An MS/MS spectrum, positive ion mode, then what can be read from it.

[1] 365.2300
81.0704:0.212 "C6H9+",
91.0543:0.826 "C7H7+",
95.0860:0.279 "C7H11+",
107.0861:0.234 "C8H11+",
131.0853:0.104 "C10H11+",
133.1020:0.133 "C10H13+",
143.0860:0.247 "C11H11+",
145.1022:0.255 "C11H13+",
147.1174:0.266 "C11H15+",
157.1023:0.239 "C12H13+",
159.1175:0.253 "C12H15+",
171.1164:0.104 "C13H15+",
239.1807:0.261 "C18H23+",
253.1532:0.405,
257.1900:0.173 "C18H25O+",
269.1919:0.110,
283.2061:0.222 "C20H27O+ (CH6O4 lost)",
293.1913:0.118 "C21H25O+ (H8O4 lost)",
311.1998:0.774 "C21H27O2+ (3 H2O lost)",
329.2127:0.359 "C21H29O3+ (2 H2O lost)",
347.2231:0.261 "C21H31O4+ (H2O lost)",
365.2344:1.000 "C21H33O5+ (precursor)"
Interpretation: Ion formula C21H33O5+; adduct and structure open. Confidence 0.99. Retention time: 172 s.
Ranked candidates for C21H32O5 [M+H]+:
8% 3a,11b,21-Trihydroxy-20-oxo-5b-pregnan-18-al, CC12CCC(O)CC1CCC1C2C(O)CC2(C=O)C(C(=O)CO)CCC12
8% Tetrahydrocortisone, CC12CCC(O)CC1CCC1C2C(=O)CC2(C)C1CCC2(O)C(=O)CO
3% Tetrahydroaldosterone, CC12CCC(O)CC1CCC1C2C2CC3(C(O)O2)C(C(=O)CO)CCC13
81% other

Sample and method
Sample origin: Rattus norvegicus
Mass spectrometer: Q Exactive
Study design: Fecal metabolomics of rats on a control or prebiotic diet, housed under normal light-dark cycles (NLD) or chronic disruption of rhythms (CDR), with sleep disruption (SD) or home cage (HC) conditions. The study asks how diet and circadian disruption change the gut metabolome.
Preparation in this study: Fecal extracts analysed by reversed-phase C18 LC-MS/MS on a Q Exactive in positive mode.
Setting: chronic disruption of rhythms
Treatment: prebiotic diet
Material: feces
Project: ONR Primary - Rat - fecal
Tags: ONR, Stool, metabolomics, sleep, GNPS
Accession: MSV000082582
